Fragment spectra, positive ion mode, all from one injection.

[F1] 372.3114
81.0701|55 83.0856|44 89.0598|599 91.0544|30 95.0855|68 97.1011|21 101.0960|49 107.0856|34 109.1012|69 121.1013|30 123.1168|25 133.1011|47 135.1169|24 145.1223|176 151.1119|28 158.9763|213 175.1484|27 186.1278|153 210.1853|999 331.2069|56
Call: The ion is C21H42NO4+. (p = 0.94). Elutes at 646 s.
Fragment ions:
  210.1853 C13H24NO+
  186.1278 C13H16N+
  145.1223 C8H17O2+
  133.1011 C10H13+
  109.1012 C8H13+
  101.0960 C6H13O+
  95.0855 C7H11+
  83.0856 C6H11+
  81.0701 C6H9+

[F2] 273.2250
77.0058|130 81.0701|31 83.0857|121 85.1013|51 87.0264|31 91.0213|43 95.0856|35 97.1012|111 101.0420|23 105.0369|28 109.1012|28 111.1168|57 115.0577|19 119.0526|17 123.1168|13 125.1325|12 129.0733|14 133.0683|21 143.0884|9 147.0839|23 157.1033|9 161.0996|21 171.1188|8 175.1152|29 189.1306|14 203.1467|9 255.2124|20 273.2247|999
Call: Ion C16H33OS+, likely [M+H]+ of C16H32OS; structure open. (p = 0.90). Elutes at 646 s.
Fragment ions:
  273.2247 C16H33OS+ precursor
  203.1467 C11H23OS+
  189.1306 C10H21OS+
  175.1152 C9H19OS+
  161.0996 C8H17OS+
  147.0839 C7H15OS+
  143.0884 C8H15S+
  133.0683 C6H13OS+
  129.0733 C7H13S+
  125.1325 C9H17+
  123.1168 C9H15+
  119.0526 C5H11OS+
  115.0577 C6H11S+
  111.1168 C8H15+
  109.1012 C8H13+
  105.0369 C4H9OS+
  101.0420 C5H9S+
  97.1012 C7H13+
  95.0856 C7H11+
  91.0213 C3H7OS+
  87.0264 C4H7S+
  85.1013 C6H13+
  83.0857 C6H11+
  81.0701 C6H9+
  77.0058 C2H5OS+

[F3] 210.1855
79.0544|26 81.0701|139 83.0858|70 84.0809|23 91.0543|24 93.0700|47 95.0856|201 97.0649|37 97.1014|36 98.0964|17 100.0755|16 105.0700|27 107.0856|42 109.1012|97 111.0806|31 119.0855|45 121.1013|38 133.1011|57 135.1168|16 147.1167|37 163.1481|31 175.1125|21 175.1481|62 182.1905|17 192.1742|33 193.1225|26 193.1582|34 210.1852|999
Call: The ion is C13H24NO+. (p = 1.00) Possibly an in-source product of F1. Elutes at 646 s.
Fragment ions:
  210.1852 C13H24NO+ precursor
  193.1582 C13H21O+
  192.1742 C13H22N+
  182.1905 C12H24N+
  175.1481 C13H19+
  163.1481 C12H19+
  147.1167 C11H15+
  135.1168 C10H15+
  133.1011 C10H13+
  111.0806 C7H11O+
  109.1012 C8H13+
  107.0856 C8H11+
  105.0700 C8H9+
  100.0755 C5H10NO+
  98.0964 C6H12N+
  97.1014 C7H13+
  97.0649 C6H9O+
  95.0856 C7H11+
  93.0700 C7H9+
  91.0543 C7H7+
  84.0809 C5H10N+
  83.0858 C6H11+
  81.0701 C6H9+
  79.0544 C6H7+

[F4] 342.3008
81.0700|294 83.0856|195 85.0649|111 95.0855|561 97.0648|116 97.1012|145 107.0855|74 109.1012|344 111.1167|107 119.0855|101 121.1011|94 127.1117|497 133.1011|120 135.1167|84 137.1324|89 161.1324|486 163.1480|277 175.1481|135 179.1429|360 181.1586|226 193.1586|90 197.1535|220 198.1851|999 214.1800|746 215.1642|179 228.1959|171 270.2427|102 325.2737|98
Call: The ion is C20H40NO3+. (p = 0.91). Elutes at 649 s.
Fragment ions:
  325.2737 C20H37O3+
  270.2427 C16H32NO2+
  228.1959 C13H26NO2+
  215.1642 C12H23O3+
  214.1800 C12H24NO2+
  198.1851 C12H24NO+
  197.1535 C12H21O2+
  181.1586 C12H21O+
  179.1429 C12H19O+
  175.1481 C13H19+
  163.1480 C12H19+
  161.1324 C12H17+
  137.1324 C10H17+
  135.1167 C10H15+
  133.1011 C10H13+
  127.1117 C8H15O+
  119.0855 C9H11+
  111.1167 C8H15+
  109.1012 C8H13+
  107.0855 C8H11+
  97.1012 C7H13+
  97.0648 C6H9O+
  95.0855 C7H11+
  85.0649 C5H9O+
  83.0856 C6H11+
  81.0700 C6H9+

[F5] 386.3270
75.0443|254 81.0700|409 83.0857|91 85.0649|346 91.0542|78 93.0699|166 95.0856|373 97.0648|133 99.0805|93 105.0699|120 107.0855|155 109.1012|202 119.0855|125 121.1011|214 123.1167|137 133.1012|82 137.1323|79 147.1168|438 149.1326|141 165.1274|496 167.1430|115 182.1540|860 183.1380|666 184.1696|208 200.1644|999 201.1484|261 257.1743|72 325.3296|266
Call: Best ion formula, uncertain: C22H44NO4+. (p = 0.88). Elutes at 654 s.
Fragment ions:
  257.1743 C14H25O4+
  201.1484 C11H21O3+
  200.1644 C11H22NO2+
  184.1696 C11H22NO+
  183.1380 C11H19O2+
  182.1540 C11H20NO+
  167.1430 C11H19O+
  165.1274 C11H17O+
  149.1326 C11H17+
  147.1168 C11H15+
  137.1323 C10H17+
  133.1012 C10H13+
  123.1167 C9H15+
  119.0855 C9H11+
  109.1012 C8H13+
  107.0855 C8H11+
  105.0699 C8H9+
  99.0805 C6H11O+
  97.0648 C6H9O+
  95.0856 C7H11+
  93.0699 C7H9+
  91.0542 C7H7+
  85.0649 C5H9O+
  83.0857 C6H11+
  81.0700 C6H9+
  75.0443 C3H7O2+

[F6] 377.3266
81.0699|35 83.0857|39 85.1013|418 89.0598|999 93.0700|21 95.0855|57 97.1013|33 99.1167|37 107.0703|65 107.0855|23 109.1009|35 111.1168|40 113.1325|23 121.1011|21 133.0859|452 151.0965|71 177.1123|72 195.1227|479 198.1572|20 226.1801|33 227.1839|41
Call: Ion C21H45O5+, likely [M+H]+ of C21H44O5; structure open. Likely class: Organooxygen compounds. (p = 0.98). Elutes at 654 s.
Fragment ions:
  195.1227 C8H19O5+
  151.0965 C6H15O4+
  111.1168 C8H15+
  107.0703 C4H11O3+
  95.0855 C7H11+
  85.1013 C6H13+
Possible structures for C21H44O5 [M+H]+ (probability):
  2-[2-[2-(2-tridecoxyethoxy)ethoxy]ethoxy]ethanol, CCCCCCCCCCCCCOCCOCCOCCOCCO, p=43%
  2-[2-[2-[2-(11-methyldodecoxy)ethoxy]ethoxy]ethoxy]ethanol, CC(C)CCCCCCCCCCOCCOCCOCCOCCO, p=5%
  none of these, p=52%

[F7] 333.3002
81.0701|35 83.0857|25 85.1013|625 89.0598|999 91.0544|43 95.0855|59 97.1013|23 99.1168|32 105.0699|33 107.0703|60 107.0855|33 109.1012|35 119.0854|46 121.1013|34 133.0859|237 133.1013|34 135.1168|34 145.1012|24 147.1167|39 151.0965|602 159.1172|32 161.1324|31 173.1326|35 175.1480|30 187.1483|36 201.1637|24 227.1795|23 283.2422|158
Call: The ion is C19H41O4+. Likely class: Organooxygen compounds. (p = 1.00). Elutes at 655 s.
Fragment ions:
  151.0965 C6H15O4+
  119.0854 C9H11+
  107.0703 C4H11O3+
  95.0855 C7H11+
  91.0544 C7H7+
  85.1013 C6H13+

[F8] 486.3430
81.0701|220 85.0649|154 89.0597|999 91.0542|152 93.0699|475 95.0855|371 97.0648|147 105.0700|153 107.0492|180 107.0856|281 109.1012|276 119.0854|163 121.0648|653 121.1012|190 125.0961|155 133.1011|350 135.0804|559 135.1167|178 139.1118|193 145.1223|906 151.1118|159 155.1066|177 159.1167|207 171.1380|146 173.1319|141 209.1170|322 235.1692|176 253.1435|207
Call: The ion is C26H48NO7+. (p = 1.00). Elutes at 655 s.
Fragment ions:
  253.1435 C14H21O4+
  235.1692 C15H23O2+
  209.1170 C12H17O3+
  173.1319 C13H17+
  171.1380 C10H19O2+
  159.1167 C12H15+
  155.1066 C9H15O2+
  151.1118 C10H15O+
  145.1223 C8H17O2+
  139.1118 C9H15O+
  135.1167 C10H15+
  135.0804 C9H11O+
  133.1011 C10H13+
  125.0961 C8H13O+
  121.0648 C8H9O+
  119.0854 C9H11+
  109.1012 C8H13+
  107.0856 C8H11+
  107.0492 C7H7O+
  105.0700 C8H9+
  97.0648 C6H9O+
  95.0855 C7H11+
  93.0699 C7H9+
  91.0542 C7H7+
  85.0649 C5H9O+
  81.0701 C6H9+

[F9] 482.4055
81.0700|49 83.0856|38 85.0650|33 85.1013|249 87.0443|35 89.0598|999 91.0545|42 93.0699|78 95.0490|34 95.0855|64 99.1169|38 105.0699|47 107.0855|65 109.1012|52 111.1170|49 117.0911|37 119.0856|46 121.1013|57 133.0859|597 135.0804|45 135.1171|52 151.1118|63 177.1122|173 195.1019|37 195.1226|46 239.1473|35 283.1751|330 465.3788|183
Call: Ion C25H56NO7+, likely [M+NH4]+ of C25H52O7; structure open. Likely class: Organooxygen compounds. (p = 0.95). Elutes at 657 s.
Fragment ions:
  465.3788 C25H53O7+
  283.1751 C12H27O7+
  195.1226 C8H19O5+
  151.1118 C10H15O+
  135.1171 C10H15+
  135.0804 C9H11O+
  119.0856 C9H11+
  111.1170 C8H15+
  109.1012 C8H13+
  107.0855 C8H11+
  105.0699 C8H9+
  95.0855 C7H11+
  93.0699 C7H9+
  91.0545 C7H7+
  85.1013 C6H13+
  81.0700 C6H9+
Possible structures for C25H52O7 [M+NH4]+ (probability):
  CCCCCCCCCCCCCOCCOCCOCCOCCOCCOCCO, p=30%
  CC(C)CCCCCCCCCCOCCOCCOCCOCCOCCOCCO, p=9%
  none of these, p=61%

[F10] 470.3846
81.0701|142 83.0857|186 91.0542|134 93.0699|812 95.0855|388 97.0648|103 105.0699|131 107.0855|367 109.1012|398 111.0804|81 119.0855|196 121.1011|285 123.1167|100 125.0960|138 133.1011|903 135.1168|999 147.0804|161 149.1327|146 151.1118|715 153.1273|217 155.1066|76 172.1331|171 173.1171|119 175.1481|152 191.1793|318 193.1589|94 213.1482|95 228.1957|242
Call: Best ion formula, uncertain: C27H52NO5+. (p = 0.84). Elutes at 658 s.
Fragment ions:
  228.1957 C13H26NO2+
  213.1482 C12H21O3+
  193.1589 C13H21O+
  191.1793 C14H23+
  175.1481 C13H19+
  173.1171 C9H17O3+
  172.1331 C9H18NO2+
  155.1066 C9H15O2+
  153.1273 C10H17O+
  151.1118 C10H15O+
  149.1327 C11H17+
  147.0804 C10H11O+
  135.1168 C10H15+
  133.1011 C10H13+
  125.0960 C8H13O+
  123.1167 C9H15+
  119.0855 C9H11+
  111.0804 C7H11O+
  109.1012 C8H13+
  107.0855 C8H11+
  105.0699 C8H9+
  97.0648 C6H9O+
  95.0855 C7H11+
  93.0699 C7H9+
  91.0542 C7H7+
  83.0857 C6H11+
  81.0701 C6H9+

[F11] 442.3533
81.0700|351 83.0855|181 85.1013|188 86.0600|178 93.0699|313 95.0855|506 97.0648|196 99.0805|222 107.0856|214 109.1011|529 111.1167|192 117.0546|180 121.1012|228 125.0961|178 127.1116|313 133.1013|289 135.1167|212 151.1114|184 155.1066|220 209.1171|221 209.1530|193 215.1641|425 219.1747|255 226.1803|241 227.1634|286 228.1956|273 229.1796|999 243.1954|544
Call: Best ion formula, uncertain: C25H48NO5+. (p = 0.81). Elutes at 658 s.
Fragment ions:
  243.1954 C14H27O3+
  229.1796 C13H25O3+
  228.1956 C13H26NO2+
  227.1634 C13H23O3+
  226.1803 C13H24NO2+
  219.1747 C15H23O+
  215.1641 C12H23O3+
  209.1530 C13H21O2+
  209.1171 C12H17O3+
  155.1066 C9H15O2+
  151.1114 C10H15O+
  135.1167 C10H15+
  133.1013 C10H13+
  127.1116 C8H15O+
  125.0961 C8H13O+
  117.0546 C5H9O3+
  111.1167 C8H15+
  109.1011 C8H13+
  107.0856 C8H11+
  99.0805 C6H11O+
  97.0648 C6H9O+
  95.0855 C7H11+
  93.0699 C7H9+
  86.0600 C4H8NO+
  85.1013 C6H13+
  83.0855 C6H11+
  81.0700 C6H9+

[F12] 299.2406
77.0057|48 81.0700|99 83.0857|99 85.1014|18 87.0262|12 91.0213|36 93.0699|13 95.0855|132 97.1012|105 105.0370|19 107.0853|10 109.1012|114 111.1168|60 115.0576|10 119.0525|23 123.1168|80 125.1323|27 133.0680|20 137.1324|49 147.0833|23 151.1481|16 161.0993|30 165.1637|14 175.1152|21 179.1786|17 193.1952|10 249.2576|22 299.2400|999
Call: Ion C18H35OS+, likely [M+H]+ of C18H34OS; structure open. (p = 0.91). Elutes at 661 s.
Fragment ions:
  299.2400 C18H35OS+ precursor
  249.2576 C18H33+
  193.1952 C14H25+
  179.1786 C13H23+
  175.1152 C9H19OS+
  165.1637 C12H21+
  161.0993 C8H17OS+
  151.1481 C11H19+
  147.0833 C7H15OS+
  137.1324 C10H17+
  133.0680 C6H13OS+
  125.1323 C9H17+
  123.1168 C9H15+
  119.0525 C5H11OS+
  115.0576 C6H11S+
  111.1168 C8H15+
  109.1012 C8H13+
  107.0853 C8H11+
  105.0370 C4H9OS+
  97.1012 C7H13+
  95.0855 C7H11+
  93.0699 C7H9+
  91.0213 C3H7OS+
  87.0262 C4H7S+
  85.1014 C6H13+
  83.0857 C6H11+
  81.0700 C6H9+
  77.0057 C2H5OS+

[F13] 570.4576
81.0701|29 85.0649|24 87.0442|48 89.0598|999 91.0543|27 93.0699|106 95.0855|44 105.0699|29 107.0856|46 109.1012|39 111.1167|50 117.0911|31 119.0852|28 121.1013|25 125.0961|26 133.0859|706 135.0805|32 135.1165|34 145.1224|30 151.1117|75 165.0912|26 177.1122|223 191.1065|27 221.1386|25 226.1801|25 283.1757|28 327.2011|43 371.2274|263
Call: Ion C29H64NO9+, likely [M+NH4]+ of C29H60O9; structure open. (p = 0.94). Elutes at 662 s.
Fragment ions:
  371.2274 C16H35O9+
  327.2011 C14H31O8+
  177.1122 C8H17O4+
  151.1117 C10H15O+
  133.0859 C6H13O3+
  111.1167 C8H15+
  107.0856 C8H11+
  95.0855 C7H11+
  93.0699 C7H9+
  89.0598 C4H9O2+
  87.0442 C4H7O2+
Possible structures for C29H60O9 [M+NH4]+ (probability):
  CCCCCCCCCCCCCOCCOCCOCCOCCOCCOCCOCCOCCO, p=30%
  CC(C)CCCCCCCCCCOCCOCCOCCOCCOCCOCCOCCOCCO, p=7%
  none of these, p=63%

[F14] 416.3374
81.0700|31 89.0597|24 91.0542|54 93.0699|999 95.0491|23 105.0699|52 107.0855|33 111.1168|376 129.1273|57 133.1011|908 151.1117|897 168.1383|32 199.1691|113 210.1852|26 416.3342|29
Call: The ion is best explained as C23H46NO5+. Elutes at 663 s.
Fragment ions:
  416.3342 C23H46NO5+ precursor
  199.1691 C12H23O2+
  151.1117 C10H15O+
  133.1011 C10H13+
  129.1273 C8H17O+
  111.1168 C8H15+
  105.0699 C8H9+
  93.0699 C7H9+
  91.0542 C7H7+

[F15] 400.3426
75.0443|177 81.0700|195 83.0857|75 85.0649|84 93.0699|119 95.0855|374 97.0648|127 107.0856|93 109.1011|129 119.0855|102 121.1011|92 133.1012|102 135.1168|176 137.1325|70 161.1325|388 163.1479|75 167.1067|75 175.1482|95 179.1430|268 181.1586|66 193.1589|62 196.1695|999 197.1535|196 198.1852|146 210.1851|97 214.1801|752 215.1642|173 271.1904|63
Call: The ion is C23H46NO4+. (p = 0.97). Elutes at 664 s.
Fragment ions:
  271.1904 C15H27O4+
  215.1642 C12H23O3+
  214.1801 C12H24NO2+
  210.1851 C13H24NO+
  198.1852 C12H24NO+
  197.1535 C12H21O2+
  196.1695 C12H22NO+
  193.1589 C13H21O+
  181.1586 C12H21O+
  179.1430 C12H19O+
  175.1482 C13H19+
  167.1067 C10H15O2+
  163.1479 C12H19+
  161.1325 C12H17+
  137.1325 C10H17+
  135.1168 C10H15+
  133.1012 C10H13+
  119.0855 C9H11+
  109.1011 C8H13+
  107.0856 C8H11+
  97.0648 C6H9O+
  95.0855 C7H11+
  93.0699 C7H9+
  85.0649 C5H9O+
  83.0857 C6H11+
  81.0700 C6H9+
  75.0443 C3H7O2+

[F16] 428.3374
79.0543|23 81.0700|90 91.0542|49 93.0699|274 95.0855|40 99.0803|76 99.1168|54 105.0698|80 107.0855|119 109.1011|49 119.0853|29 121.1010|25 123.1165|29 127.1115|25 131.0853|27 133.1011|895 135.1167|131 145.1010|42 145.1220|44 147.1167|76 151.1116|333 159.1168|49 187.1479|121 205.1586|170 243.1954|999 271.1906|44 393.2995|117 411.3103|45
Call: Ion C24H46NO5+, likely [M+NH4]+ of C24H42O5; structure open. (p = 0.98). Elutes at 667 s.
Fragment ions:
  411.3103 C24H43O5+
  393.2995 C24H41O4+
  271.1906 C15H27O4+
  243.1954 C14H27O3+
  205.1586 C14H21O+
  187.1479 C14H19+
  159.1168 C12H15+
  151.1116 C10H15O+
  147.1167 C11H15+
  145.1220 C8H17O2+
  145.1010 C11H13+
  135.1167 C10H15+
  133.1011 C10H13+
  109.1011 C8H13+
  107.0855 C8H11+
  105.0698 C8H9+
  99.1168 C7H15+
  99.0803 C6H11O+
  95.0855 C7H11+
  93.0699 C7H9+
  91.0542 C7H7+
  81.0700 C6H9+

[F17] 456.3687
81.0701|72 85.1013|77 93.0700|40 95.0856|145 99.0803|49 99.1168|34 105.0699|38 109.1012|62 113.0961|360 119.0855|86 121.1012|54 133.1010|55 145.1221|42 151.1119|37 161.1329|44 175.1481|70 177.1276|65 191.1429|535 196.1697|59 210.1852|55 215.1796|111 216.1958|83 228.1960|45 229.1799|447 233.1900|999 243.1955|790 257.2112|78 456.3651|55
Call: Best ion formula, uncertain: C26H50NO5+. (p = 0.76). Elutes at 667 s.
Fragment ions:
  456.3651 C26H50NO5+ precursor
  257.2112 C15H29O3+
  243.1955 C14H27O3+
  233.1900 C16H25O+
  229.1799 C13H25O3+
  228.1960 C13H26NO2+
  216.1958 C12H26NO2+
  215.1796 C16H23+
  210.1852 C13H24NO+
  196.1697 C12H22NO+
  191.1429 C13H19O+
  177.1276 C12H17O+
  175.1481 C13H19+
  161.1329 C12H17+
  145.1221 C8H17O2+
  133.1010 C10H13+
  119.0855 C9H11+
  113.0961 C7H13O+
  109.1012 C8H13+
  99.0803 C6H11O+
  95.0856 C7H11+
  93.0700 C7H9+
  85.1013 C6H13+
  81.0701 C6H9+

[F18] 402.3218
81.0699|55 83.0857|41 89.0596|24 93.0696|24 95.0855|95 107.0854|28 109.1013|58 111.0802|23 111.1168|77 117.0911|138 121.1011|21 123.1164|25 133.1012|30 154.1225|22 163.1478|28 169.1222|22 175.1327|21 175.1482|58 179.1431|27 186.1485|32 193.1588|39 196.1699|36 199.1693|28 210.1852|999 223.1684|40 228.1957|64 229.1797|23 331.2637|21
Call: Best ion formula, uncertain: C22H44NO5+. (p = 0.55). Elutes at 670 s.
Fragment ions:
  228.1957 C13H26NO2+
  210.1852 C13H24NO+
  175.1482 C13H19+
  117.0911 C6H13O2+
  111.1168 C8H15+
  109.1013 C8H13+
  95.0855 C7H11+
  83.0857 C6H11+
  81.0699 C6H9+

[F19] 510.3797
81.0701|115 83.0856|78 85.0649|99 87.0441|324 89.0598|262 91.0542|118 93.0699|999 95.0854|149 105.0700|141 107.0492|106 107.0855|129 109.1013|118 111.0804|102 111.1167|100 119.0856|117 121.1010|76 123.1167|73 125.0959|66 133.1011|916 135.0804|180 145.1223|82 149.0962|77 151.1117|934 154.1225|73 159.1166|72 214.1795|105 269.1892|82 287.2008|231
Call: Best ion formula, uncertain: C29H52NO6+. This ion alone may not settle the call. (p = 0.64). Elutes at 670 s.
Fragment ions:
  269.1892 C19H25O+
  214.1795 C12H24NO2+
  159.1166 C12H15+
  154.1225 C9H16NO+
  151.1117 C10H15O+
  149.0962 C10H13O+
  145.1223 C8H17O2+
  135.0804 C9H11O+
  133.1011 C10H13+
  125.0959 C8H13O+
  123.1167 C9H15+
  119.0856 C9H11+
  111.1167 C8H15+
  111.0804 C7H11O+
  109.1013 C8H13+
  107.0855 C8H11+
  107.0492 C7H7O+
  105.0700 C8H9+
  95.0854 C7H11+
  93.0699 C7H9+
  91.0542 C7H7+
  87.0441 C4H7O2+
  85.0649 C5H9O+
  83.0856 C6H11+
  81.0701 C6H9+

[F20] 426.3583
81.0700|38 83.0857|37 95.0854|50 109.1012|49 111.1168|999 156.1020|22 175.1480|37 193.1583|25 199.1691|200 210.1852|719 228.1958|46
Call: Best ion formula, uncertain: C25H48NO4+. (p = 0.63). Elutes at 673 s.
Fragment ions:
  228.1958 C13H26NO2+
  210.1852 C13H24NO+
  199.1691 C12H23O2+
  111.1168 C8H15+
  109.1012 C8H13+
  95.0854 C7H11+

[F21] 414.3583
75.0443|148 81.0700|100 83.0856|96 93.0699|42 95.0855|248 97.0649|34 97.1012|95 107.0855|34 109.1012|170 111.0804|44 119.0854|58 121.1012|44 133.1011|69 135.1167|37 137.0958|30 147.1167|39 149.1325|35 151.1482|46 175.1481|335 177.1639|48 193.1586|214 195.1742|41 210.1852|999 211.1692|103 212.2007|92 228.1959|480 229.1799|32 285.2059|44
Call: Best ion formula, uncertain: C24H48NO4+. (p = 0.85). Elutes at 673 s.
Fragment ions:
  285.2059 C16H29O4+
  228.1959 C13H26NO2+
  212.2007 C13H26NO+
  211.1692 C13H23O2+
  210.1852 C13H24NO+
  195.1742 C13H23O+
  193.1586 C13H21O+
  177.1639 C13H21+
  175.1481 C13H19+
  151.1482 C11H19+
  133.1011 C10H13+
  119.0854 C9H11+
  111.0804 C7H11O+
  109.1012 C8H13+
  97.1012 C7H13+
  95.0855 C7H11+
  93.0699 C7H9+
  83.0856 C6H11+
  81.0700 C6H9+
  75.0443 C3H7O2+

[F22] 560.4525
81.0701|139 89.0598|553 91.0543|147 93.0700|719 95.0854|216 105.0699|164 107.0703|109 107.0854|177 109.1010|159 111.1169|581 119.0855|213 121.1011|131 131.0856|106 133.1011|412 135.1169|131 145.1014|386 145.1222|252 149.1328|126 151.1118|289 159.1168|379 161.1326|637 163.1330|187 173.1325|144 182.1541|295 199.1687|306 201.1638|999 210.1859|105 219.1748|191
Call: The ion is best explained as C31H62NO7+. Elutes at 674 s.
Fragment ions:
  219.1748 C15H23O+
  210.1859 C13H24NO+
  201.1638 C15H21+
  199.1687 C12H23O2+
  182.1541 C11H20NO+
  173.1325 C13H17+
  163.1330 C8H19O3+
  161.1326 C12H17+
  159.1168 C12H15+
  151.1118 C10H15O+
  149.1328 C11H17+
  145.1222 C8H17O2+
  145.1014 C11H13+
  135.1169 C10H15+
  133.1011 C10H13+
  131.0856 C10H11+
  119.0855 C9H11+
  111.1169 C8H15+
  109.1010 C8H13+
  107.0854 C8H11+
  107.0703 C4H11O3+
  105.0699 C8H9+
  95.0854 C7H11+
  93.0700 C7H9+
  91.0543 C7H7+
  81.0701 C6H9+

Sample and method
Source given for the study: environmental samples
Instrument: Q Exactive
Preparation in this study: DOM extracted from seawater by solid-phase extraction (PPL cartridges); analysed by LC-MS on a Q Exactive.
This injection: material: coral reef seawater dissolved organic matter; extract: solid-phase extraction (PPL); setting: coral reef; method: Q Exactive LC-MS
Title: DOM - Curacao Coral Reef
